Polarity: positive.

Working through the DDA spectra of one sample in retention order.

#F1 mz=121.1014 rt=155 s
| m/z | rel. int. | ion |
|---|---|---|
| 121.1014 | 100 | C9H13+ (precursor) |
| 93.0700 | 81 | C7H9+ loss of C2H4 |
| 79.0544 | 68 | C6H7+ loss of C3H6 |
| 67.0546 | 30 | C5H7+ loss of C4H6 |
| 79.0181 | 20 |  |
| 88.0232 | 7 |  |
| 94.0733 | 6 |  |
| 70.0129 | 6 |  |
| 91.0543 | 5 | C7H7+ loss of C2H6 |
| 105.0700 | 4 | C8H9+ loss of CH4 |
| 80.0578 | 4 |  |
| 56.9653 | 4 |  |
| 95.0492 | 3 |  |
| 55.0548 | 3 |  |
The ion is C9H13+.

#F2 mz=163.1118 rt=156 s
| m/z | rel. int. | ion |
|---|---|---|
| 163.1118 | 100 | C11H15O+ (precursor) |
| 119.0858 | 49 | C9H11+ loss of C2H4O |
| 135.1172 | 47 | C10H15+ loss of CO |
| 93.0699 | 32 | C7H9+ loss of C4H6O |
| 121.1014 | 27 | C9H13+ loss of C2H2O |
| 107.0857 | 27 | C8H11+ loss of C3H4O |
| 145.1015 | 25 | C11H13+ loss of H2O |
| 79.0544 | 24 | C6H7+ loss of C5H8O |
| 139.9826 | 22 |  |
| 81.0701 | 12 | C6H9+ loss of C5H6O |
| 91.0543 | 9 | C7H7+ loss of C4H8O |
| 105.0700 | 9 | C8H9+ loss of C3H6O |
| 117.0701 | 9 | C9H9+ loss of C2H6O |
| 67.0546 | 8 | C5H7+ loss of C6H8O |
The ion is C11H15O+.

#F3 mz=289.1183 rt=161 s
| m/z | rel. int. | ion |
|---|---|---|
| 289.1182 | 100 | C15H17N2O4+ (precursor) |
| 229.0973 | 40 | C13H13N2O2+ loss of C2H4O2 |
| 271.1077 | 36 | C15H15N2O3+ loss of H2O |
| 230.1052 | 19 | C13H14N2O2+• |
| 209.1539 | 14 |  |
| 243.1126 | 8 | C14H15N2O2+ loss of CH2O2 |
| 272.1117 | 6 |  |
| 128.0709 | 5 | C6H10NO2+ loss of C9H7NO2 |
| 272.0919 | 5 | C15H14NO4+ loss of NH3 |
| 227.1642 | 5 |  |
| 81.0337 | 4 | C5H5O+ |
| 99.0441 | 4 | C5H7O2+ loss of C10H10N2O2 |
| 86.0965 | 4 | C5H12N+ |
| 225.1234 | 4 |  |
Likely formula C15H16N2O4 ([M+H]+, ion C15H17N2O4+).

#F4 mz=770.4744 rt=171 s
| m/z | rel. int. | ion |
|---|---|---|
| 89.0598 | 100 | C4H9O2+ |
| 133.0862 | 55 | C6H13O3+ |
| 87.0442 | 15 | C4H7O2+ |
| 177.1124 | 9 | C8H17O4+ |
| 101.0598 | 9 | C5H9O2+ |
| 145.0862 | 4 | C7H13O3+ |
| 90.0631 | 4 |  |
| 134.0895 | 3 |  |
| 131.0706 | 3 |  |
| 99.0441 | 3 |  |
| 83.0493 | 2 |  |
| 57.0340 | 2 |  |
| 127.0756 | 2 |  |
| 221.1384 | 2 |  |
Likely formula C33H68O18 ([M+NH4]+, ion C33H72NO18+).
Ranked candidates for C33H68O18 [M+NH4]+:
- OCCOCCOCCOCCOCCOCC(COCCOCCOCCOCCOCCO)OCCOCCOCCOCCOCCO 0.13
- none of these 0.87

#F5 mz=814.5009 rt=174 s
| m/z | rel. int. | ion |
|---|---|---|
| 89.0597 | 100 | C4H9O2+ |
| 133.0862 | 64 | C6H13O3+ |
| 87.0441 | 16 | C4H7O2+ |
| 177.1124 | 12 | C8H17O4+ |
| 101.0598 | 9 | C5H9O2+ |
| 145.0862 | 5 | C7H13O3+ |
| 90.0631 | 4 |  |
| 134.0895 | 4 |  |
| 131.0706 | 4 |  |
| 99.0441 | 2 |  |
| 83.0493 | 2 |  |
| 127.0756 | 2 |  |
| 73.0651 | 2 |  |
| 57.0340 | 2 |  |
Likely formula C35H72O19 ([M+NH4]+, ion C35H76NO19+).
Ranked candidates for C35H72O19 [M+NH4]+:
- OCCOCCOCCOCCOCCOCCOCCOCCOCCOCCOCCOCCOCCOCCOCCOCCOCC(O)CO (in silico) 0.08
- OCCOCCOCCOCCOCC(COCCOCCOCCO)(COCCOCCOCCOCCO)COCCOCCOCCOCCO 0.05
- none of these 0.87

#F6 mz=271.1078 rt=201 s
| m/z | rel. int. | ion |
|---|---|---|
| 225.1023 | 100 | C14H13N2O+ loss of CH2O2 |
| 149.0599 | 51 | C9H9O2+ loss of C6H6N2O |
| 237.1486 | 18 |  |
| 226.1058 | 17 |  |
| 230.1177 | 5 |  |
| 169.0861 | 5 |  |
| 127.0756 | 5 | C7H11O2+ loss of C8H4N2O |
| 219.1382 | 4 |  |
| 99.0441 | 4 | C5H7O2+ loss of C10H8N2O |
| 139.0758 | 4 |  |
| 271.1079 | 4 | C15H15N2O3+ (precursor) |
| 123.0806 | 3 |  |
| 105.0336 | 3 |  |
| 99.0804 | 3 |  |
Likely formula C15H14N2O3 ([M+H]+, ion C15H15N2O3+).

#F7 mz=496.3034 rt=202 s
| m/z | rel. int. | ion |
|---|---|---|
| 184.0737 | 100 | C5H15NO4P+ |
| 104.1071 | 21 | C5H14NO+ |
| 86.0965 | 13 | C5H12N+ |
| 185.0770 | 5 |  |
| 125.0001 | 5 | C2H6O4P+ |
| 259.0959 | 3 |  |
| 60.0813 | 2 |  |
| 175.0757 | 2 |  |
| 180.1022 | 2 |  |
| 478.2932 | 2 |  |
| 121.0650 | 2 |  |
| 137.0599 | 2 |  |
| 116.0707 | 1 |  |
| 81.0338 | 1 |  |
[M+H]+ of PC 15:0, C23H46NO8P.

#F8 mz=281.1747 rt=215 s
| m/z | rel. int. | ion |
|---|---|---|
| 127.1121 | 100 | C8H15O+ loss of C8H10O3 |
| 125.0963 | 69 | C8H13O+ loss of C8H12O3 |
| 177.0911 | 53 | C11H13O2+ loss of C5H12O2 |
| 155.1069 | 49 | C9H15O2+ loss of C7H10O2 |
| 281.1729 | 37 | C16H25O4+ (precursor) |
| 219.1017 | 33 | C13H15O3+ loss of C3H10O |
| 245.1536 | 33 | C16H21O2+ loss of 2 H2O |
| 159.0806 | 30 |  |
| 71.0494 | 30 | C4H7O+ |
| 195.1022 | 30 | C11H15O3+ loss of C5H10O |
| 99.0442 | 26 | C5H7O2+ loss of C11H18O2 |
| 151.1118 | 25 | C10H15O+ loss of C6H10O3 |
| 263.1640 | 25 | C16H23O3+ loss of H2O |
| 133.1015 | 25 | C10H13+ loss of C6H12O4 |
The ion is C16H25O4+.

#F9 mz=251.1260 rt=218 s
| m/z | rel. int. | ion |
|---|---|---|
| 251.1255 | 100 | C12H20NaO4+ (precursor) |
| 137.0601 | 30 | C8H9O2+ loss of C4H11NaO2 |
| 98.0965 | 8 |  |
| 144.1023 | 6 |  |
| 205.1336 | 6 |  |
| 229.0746 | 5 |  |
| 235.1330 | 4 |  |
| 247.0852 | 4 |  |
| 107.0855 | 4 | C8H11+ loss of C4H9NaO4 |
| 134.0967 | 3 |  |
| 95.0856 | 3 | C7H11+ loss of C5H9NaO4 |
| 121.1014 | 3 | C9H13+ loss of C3H7NaO4 |
| 81.0700 | 3 | C6H9+ loss of C6H11NaO4 |
| 217.1225 | 3 |  |
The ion is C12H20NaO4+. Another ion of the same compound would help confirm this.

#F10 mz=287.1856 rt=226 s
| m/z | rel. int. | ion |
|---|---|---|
| 159.1169 | 100 | C12H15+ loss of C3H12O5 |
| 149.1327 | 93 | C11H17+ loss of C4H10O5 |
| 81.0700 | 86 | C6H9+ |
| 135.1171 | 63 | C10H15+ loss of C5H12O5 |
| 195.1386 | 63 | C12H19O2+ loss of C3H8O3 |
| 67.0546 | 63 | C5H7+ |
| 95.0856 | 62 | C7H11+ loss of C8H16O5 |
| 177.1277 | 60 | C12H17O+ loss of C3H10O4 |
| 93.0700 | 59 | C7H9+ loss of C8H18O5 |
| 125.0599 | 50 | C7H9O2+ loss of C8H18O3 |
| 107.0856 | 43 | C8H11+ loss of C7H16O5 |
| 121.1014 | 40 | C9H13+ loss of C6H14O5 |
| 109.1013 | 37 | C8H13+ loss of C7H14O5 |
| 133.1016 | 34 | C10H13+ loss of C5H14O5 |
The ion is C15H27O5+.

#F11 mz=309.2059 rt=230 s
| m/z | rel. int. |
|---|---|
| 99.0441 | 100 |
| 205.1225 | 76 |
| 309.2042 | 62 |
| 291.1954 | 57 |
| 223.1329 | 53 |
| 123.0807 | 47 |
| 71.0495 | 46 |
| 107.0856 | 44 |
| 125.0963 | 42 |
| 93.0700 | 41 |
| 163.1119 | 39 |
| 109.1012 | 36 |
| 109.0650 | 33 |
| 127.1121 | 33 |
No confident match or formula.

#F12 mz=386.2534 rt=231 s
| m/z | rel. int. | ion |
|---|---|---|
| 351.2164 | 100 | C20H31O5+ loss of H2O + NH3 |
| 125.0964 | 80 | C8H13O+ |
| 81.0700 | 74 | C6H9+ |
| 333.2063 | 63 | C20H29O4+ loss of 2 H2O + NH3 |
| 107.0857 | 59 | C8H11+ |
| 99.0442 | 56 | C5H7O2+ |
| 95.0855 | 45 | C7H11+ |
| 183.1020 | 39 | C10H15O3+ |
| 93.0701 | 38 | C7H9+ |
| 121.1015 | 36 | C9H13+ |
| 315.1957 | 34 | C20H27O3+ loss of H9NO3 |
| 133.1016 | 34 | C10H13+ |
| 189.1278 | 34 | C13H17O+ loss of C7H19NO5 |
| 147.1172 | 33 | C11H15+ |
Likely formula C20H32O6 ([M+NH4]+, ion C20H36NO6+).

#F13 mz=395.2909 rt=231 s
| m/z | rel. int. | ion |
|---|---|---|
| 70.0654 | 100 | C4H8N+ |
| 377.2801 | 52 | C22H37N2O3+ loss of H2O |
| 87.0917 | 44 | C4H11N2+ |
| 359.2697 | 38 | C22H35N2O2+ loss of 2 H2O |
| 395.2907 | 27 | C22H39N2O4+ (precursor) |
| 330.2427 | 18 | C21H32NO2+ loss of CH7NO2 |
| 88.0758 | 14 | C4H10NO+ |
| 378.2832 | 14 |  |
| 81.0701 | 10 | C6H9+ |
| 67.0546 | 10 | C5H7+ |
| 147.0808 | 10 | C10H11O+ |
| 360.2737 | 10 |  |
| 245.1899 | 9 | C17H25O+ loss of C5H14N2O3 |
| 109.1013 | 8 | C8H13+ |
Likely formula C22H38N2O4 ([M+H]+, ion C22H39N2O4+).

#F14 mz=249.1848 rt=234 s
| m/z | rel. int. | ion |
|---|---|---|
| 121.1014 | 100 | C9H13+ loss of C7H12O2 |
| 249.1850 | 86 | C16H25O2+ (precursor) |
| 93.0699 | 68 | C7H9+ loss of C9H16O2 |
| 107.0856 | 52 | C8H11+ loss of C8H14O2 |
| 79.0544 | 40 | C6H7+ loss of C10H18O2 |
| 67.0546 | 33 | C5H7+ loss of C11H18O2 |
| 81.0700 | 33 | C6H9+ loss of C10H16O2 |
| 95.0856 | 33 | C7H11+ loss of C9H14O2 |
| 135.1171 | 30 | C10H15+ loss of C6H10O2 |
| 133.1014 | 21 | C10H13+ loss of C6H12O2 |
| 137.0965 | 19 | C9H13O+ loss of C7H12O |
| 91.0542 | 19 | C7H7+ loss of C9H18O2 |
| 119.0858 | 17 | C9H11+ loss of C7H14O2 |
| 149.0963 | 17 |  |
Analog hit: FA 18:4 | [M+H]+ | delta -28.0313 | -C2H4. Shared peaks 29, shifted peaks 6. So [M+H]+ of C16H24O2. Suggests C2H4 fewer (chain two carbons shorter). The formula is firmer than the structure.

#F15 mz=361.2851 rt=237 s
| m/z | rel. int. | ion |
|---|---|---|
| 72.0811 | 100 | C4H10N+ |
| 361.2851 | 88 | C22H37N2O2+ (precursor) |
| 81.0701 | 51 | C6H9+ |
| 344.2583 | 51 | C22H34NO2+ loss of NH3 |
| 67.0546 | 47 | C5H7+ |
| 95.0856 | 28 | C7H11+ |
| 69.0703 | 27 | C5H9+ |
| 147.0807 | 25 | C10H11O+ |
| 168.1022 | 25 | C9H14NO2+ loss of C13H23N |
| 109.1014 | 25 | C8H13+ |
| 99.0442 | 23 | C5H7O2+ |
| 163.0755 | 23 | C10H11O2+ loss of C12H26N2 |
| 273.1848 | 23 | C18H25O2+ loss of C4H12N2 |
| 245.1902 | 23 | C17H25O+ loss of C5H12N2O |
The ion is C22H37N2O2+.

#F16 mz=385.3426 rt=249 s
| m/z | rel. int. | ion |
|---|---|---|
| 367.3322 | 100 | C22H43N2O2+ loss of H2O |
| 350.3056 | 91 | C22H40NO2+ loss of H2O + NH3 |
| 72.0811 | 66 | C4H10N+ |
| 95.0856 | 34 | C7H11+ |
| 368.3353 | 29 |  |
| 81.0701 | 28 | C6H9+ |
| 385.3422 | 26 | C22H45N2O3+ (precursor) |
| 121.1013 | 25 | C9H13+ |
| 107.0857 | 24 | C8H11+ |
| 109.1014 | 24 | C8H13+ |
| 351.3088 | 24 |  |
| 133.1016 | 20 | C10H13+ |
| 119.0857 | 19 | C9H11+ |
| 161.1325 | 15 | C12H17+ |
Likely formula C22H44N2O3 ([M+H]+, ion C22H45N2O3+).

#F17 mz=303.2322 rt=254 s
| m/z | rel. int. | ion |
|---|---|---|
| 149.0963 | 100 | C10H13O+ loss of C10H18O |
| 180.1023 | 84 |  |
| 121.1014 | 60 | C9H13+ loss of C11H18O2 |
| 107.0856 | 56 | C8H11+ loss of C12H20O2 |
| 95.0856 | 55 | C7H11+ |
| 123.1170 | 55 | C9H15+ loss of C11H16O2 |
| 81.0701 | 51 | C6H9+ |
| 303.2322 | 47 | C20H31O2+ (precursor) |
| 97.1012 | 46 | C7H13+ |
| 109.1014 | 44 | C8H13+ loss of C12H18O2 |
| 133.1014 | 42 | C10H13+ loss of C10H18O2 |
| 189.1644 | 40 | C14H21+ loss of C6H10O2 |
| 125.0964 | 39 | C8H13O+ loss of C12H18O |
| 119.0859 | 39 | C9H11+ loss of C11H20O2 |
The ion is C20H31O2+.

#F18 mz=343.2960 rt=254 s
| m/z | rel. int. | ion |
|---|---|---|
| 240.2323 | 100 | C15H30NO+ loss of C4H9NO2 |
| 241.2357 | 18 |  |
| 291.1957 | 11 |  |
| 95.0857 | 6 | C7H11+ |
| 309.2065 | 5 |  |
| 273.1848 | 4 |  |
| 81.0701 | 4 | C6H9+ |
| 109.1014 | 4 |  |
| 109.0651 | 4 |  |
| 93.0699 | 3 |  |
| 121.1014 | 3 |  |
| 133.1015 | 3 |  |
| 125.0965 | 3 |  |
| 123.0807 | 3 |  |
The ion is C19H39N2O3+.

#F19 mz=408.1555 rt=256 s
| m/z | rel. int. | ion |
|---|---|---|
| 309.0871 | 100 | C17H13N2O4+ loss of C5H9NO |
| 408.1557 | 88 | C22H22N3O5+ (precursor) |
| 263.0816 | 84 | C16H11N2O2+ loss of C6H11NO3 |
| 281.0922 | 54 | C16H13N2O3+ loss of C6H9NO2 |
| 355.2632 | 26 |  |
| 257.2265 | 23 |  |
| 255.2111 | 22 |  |
| 331.2630 | 22 |  |
| 310.0904 | 21 |  |
| 362.1500 | 21 | C21H20N3O3+ loss of CH2O2 |
| 264.0856 | 16 |  |
| 373.2753 | 14 |  |
| 95.0857 | 13 | C7H11+ |
| 313.2530 | 12 |  |
Likely formula C22H21N3O5 ([M+H]+, ion C22H22N3O5+).

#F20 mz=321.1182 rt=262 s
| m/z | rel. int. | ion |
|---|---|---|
| 85.0285 | 100 | C4H5O2+ |
| 97.0285 | 55 | C5H5O2+ |
| 127.0393 | 43 | C6H7O3+ loss of C7H14O6 |
| 109.0287 | 28 | C6H5O2+ |
| 199.1700 | 19 |  |
| 81.0336 | 18 | C5H5O+ |
| 187.0604 | 17 | C8H11O5+ loss of C5H10O4 |
| 99.0442 | 15 | C5H7O2+ |
| 89.0598 | 14 | C4H9O2+ |
| 69.0338 | 11 | C4H5O+ |
| 121.1014 | 11 | C9H13+ |
| 109.0650 | 10 | C7H9O+ |
| 123.0807 | 9 | C8H11O+ loss of C5H10O8 |
| 81.0700 | 8 | C6H9+ |
The ion is C13H21O9+.
